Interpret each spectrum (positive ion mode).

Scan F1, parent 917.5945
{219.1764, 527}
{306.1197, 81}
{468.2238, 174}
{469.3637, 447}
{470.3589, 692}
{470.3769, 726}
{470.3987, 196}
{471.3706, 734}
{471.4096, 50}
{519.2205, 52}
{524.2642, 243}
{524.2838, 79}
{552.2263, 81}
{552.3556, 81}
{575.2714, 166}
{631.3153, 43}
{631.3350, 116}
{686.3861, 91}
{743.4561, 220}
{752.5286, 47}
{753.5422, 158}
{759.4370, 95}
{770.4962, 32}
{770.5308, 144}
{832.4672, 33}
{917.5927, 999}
Unknown. Retention 5.5 min.

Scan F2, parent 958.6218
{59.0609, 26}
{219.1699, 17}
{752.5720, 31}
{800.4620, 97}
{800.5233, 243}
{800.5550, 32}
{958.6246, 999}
No annotation. Retention 5.5 min.

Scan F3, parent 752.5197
{146.9815, 15} "C2H5NaO4P+"
{547.4717, 32}
{563.5037, 12} "C36H67O4+ (loss of C4H9NNaO4P)"
{569.4515, 128}
{693.4438, 167} "C37H67NaO8P+ (loss of C3H9N)"
{752.5175, 999} "C40H76NNaO8P+ (precursor)"
C40H76NNaO8P+; most likely C40H76NO8P as [M+Na]+. No structure assigned. Confidence 0.98. Retention 5.6 min.

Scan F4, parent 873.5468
{327.2876, 119} "C20H39O3+"
{613.5168, 999} "C40H69O4+"
{813.4868, 110} "C43H74O12P+ (loss of C3H8O)"
{873.5444, 400} "C46H82O13P+ (precursor)"
C46H82O13P+; most likely C46H81O13P as [M+H]+. No structure assigned. Confidence 0.92. Retention 5.6 min.

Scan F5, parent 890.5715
{613.5136, 999}
{752.5075, 42}
{778.5319, 63}
{794.4957, 49} "C43H73NO10P+ (loss of C3H12O3)"
{830.4673, 115}
{830.5320, 58}
{832.5813, 142}
{873.5436, 222} "C46H82O13P+ (loss of NH3)"
{890.5641, 431} "C46H85NO13P+ (precursor)"
[M+NH4]+ of PI 37:4, C46H81O13P (rule-based lipid annotation). Retention 5.7 min.

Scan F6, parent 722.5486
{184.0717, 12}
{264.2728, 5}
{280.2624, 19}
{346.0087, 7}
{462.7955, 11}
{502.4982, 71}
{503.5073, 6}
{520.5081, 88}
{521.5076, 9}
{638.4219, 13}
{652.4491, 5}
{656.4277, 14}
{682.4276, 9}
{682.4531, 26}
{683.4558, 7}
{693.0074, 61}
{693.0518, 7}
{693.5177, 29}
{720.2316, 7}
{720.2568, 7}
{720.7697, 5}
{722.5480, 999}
No confident match or formula. Retention 5.8 min.

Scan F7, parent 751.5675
{568.5034, 149} "C36H67NNaO2+ (loss of C5H14NO4P)"
{692.4939, 222} "C38H72NNaO6P+ (loss of C3H9N)"
{751.5688, 999} "C41H81N2NaO6P+ (precursor)"
Lipid SM 36:2;O2 (C41H81N2O6P, [M+Na]+); chains and positions are not fixed. Confidence 0.96. Retention 6.0 min.

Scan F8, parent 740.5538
{184.0726, 123} "C5H15NO4P+"
{599.5018, 999} "C39H67O4+ (loss of C3H12NO3P)"
Composition C42H79NO7P+; not identified further. Confidence 0.91. Retention 6.0 min.

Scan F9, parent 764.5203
{184.0729, 439} "C5H15NO4P+"
{337.2727, 53} "C21H37O3+"
{623.5019, 999} "C41H67O4+ (loss of C2H8NO4P)"
Composition C43H75NO8P+; not identified further. Confidence 0.99. Retention 6.0 min.

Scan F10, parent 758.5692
{86.0977, 16}
{124.9997, 41} "C2H6O4P+"
{166.0626, 10}
{184.0727, 302} "C5H15NO4P+"
{184.8589, 24}
{184.9657, 18}
{185.0647, 24}
{185.1681, 22}
{478.3283, 10}
{496.3390, 29} "C24H51NO7P+"
{502.3286, 13} "C26H49NO6P+"
{575.5020, 12} "C37H67O4+ (loss of C5H14NO4P)"
{756.1527, 71}
{758.5656, 999} "C42H81NO8P+ (precursor)"
PC 34:2, C42H80NO8P, [M+H]+; phosphatidylcholine by its class-specific fragments. Retention 6.2 min.

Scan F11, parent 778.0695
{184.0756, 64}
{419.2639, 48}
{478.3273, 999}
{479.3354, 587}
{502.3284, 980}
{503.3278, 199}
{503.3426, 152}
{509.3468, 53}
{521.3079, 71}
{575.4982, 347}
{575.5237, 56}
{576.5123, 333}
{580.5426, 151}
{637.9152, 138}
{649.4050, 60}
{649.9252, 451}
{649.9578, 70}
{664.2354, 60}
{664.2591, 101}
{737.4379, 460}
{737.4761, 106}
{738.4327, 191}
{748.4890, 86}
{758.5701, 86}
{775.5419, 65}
No confident match or formula. Retention 6.2 min.

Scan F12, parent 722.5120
{131.0862, 13}
{328.2599, 12}
{359.2586, 338} "C23H35O3+"
{361.2742, 17} "C23H37O3+"
{364.2615, 197}
{438.3005, 15}
{482.2593, 20}
{581.4874, 97}
{617.1795, 12}
{722.5089, 999} "C41H73NO7P+ (precursor)"
C41H73NO7P+; most likely C41H72NO7P as [M+H]+. No structure assigned. Class: Glycerophospholipids. Confidence 0.98. Retention 6.3 min.

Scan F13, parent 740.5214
{313.2737, 111} "C19H37O3+"
{599.5027, 999} "C39H67O4+ (loss of C2H8NO4P)"
{740.5219, 602} "C41H75NO8P+ (precursor)"
Composition C41H75NO8P+; not identified further. Confidence 1.00. Retention 6.4 min.

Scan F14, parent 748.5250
{184.0733, 25} "C5H15NO4P+"
{185.0762, 7}
{292.2992, 10} "C20H38N+"
{359.2579, 212} "C23H35O3+"
{361.2741, 56} "C23H37O3+"
{388.2590, 38} "C20H39NO4P+"
{390.2769, 142}
{482.2668, 18} "C25H41NO6P+"
{579.5318, 19} "C37H71O4+ (loss of C6H4NO3P)"
{607.5066, 111} "C41H67O3+ (loss of C2H8NO4P)"
{730.5179, 15} "C43H73NO6P+ (loss of H2O)"
{748.5284, 999} "C43H75NO7P+ (precursor)"
Composition C43H75NO7P+; not identified further. Confidence 1.00. Retention 6.4 min.

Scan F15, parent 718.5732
{184.0727, 215} "C5H15NO4P+"
{575.5021, 11} "C37H67O4+ (loss of C3H14NO3P)"
{576.5059, 11}
{577.5062, 75}
{603.5334, 227} "C39H71O4+ (loss of CH10NO3P)"
{701.5104, 17}
{718.5718, 999} "C40H81NO7P+ (precursor)"
ether phosphatidylcholine; PC O-32:1; C40H80NO7P; [M+H]+. Retention 6.5 min.

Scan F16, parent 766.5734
{184.0730, 315} "C5H15NO4P+"
{339.2889, 96} "C21H39O3+"
{625.5174, 999}
{707.4874, 36}
Composition C44H81NO7P+; not identified further. Class: Glycerophospholipids. Confidence 0.99. Retention 6.5 min.

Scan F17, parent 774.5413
{385.2736, 329} "C25H37O3+"
{390.2758, 159} "C20H41NO4P+"
{508.2787, 22} "C27H43NO6P+"
{633.5206, 97}
{774.5393, 999} "C45H77NO7P+ (precursor)"
C45H77NO7P+; most likely C45H76NO7P as [M+H]+. No structure assigned. Class: Glycerophospholipids. Confidence 1.00. Retention 6.7 min.

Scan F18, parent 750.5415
{203.1788, 19} "C15H23+"
{269.2255, 17}
{292.2990, 20} "C20H38N+"
{361.2739, 427} "C23H37O3+"
{364.2611, 157}
{387.2893, 390} "C25H39O3+"
{390.2764, 310}
{484.2816, 40} "C25H43NO6P+"
{510.2973, 24} "C27H45NO6P+"
{609.5237, 273} "C41H69O3+ (loss of C2H8NO4P)"
{732.5280, 41} "C43H75NO6P+ (loss of H2O)"
{748.1507, 16}
{750.5418, 999} "C43H77NO7P+ (precursor)"
C43H77NO7P+; most likely C43H76NO7P as [M+H]+. No structure assigned. Confidence 0.98. Retention 6.7 min.

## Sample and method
Species: Homo sapiens
Sample metadata: material: plasma
Project: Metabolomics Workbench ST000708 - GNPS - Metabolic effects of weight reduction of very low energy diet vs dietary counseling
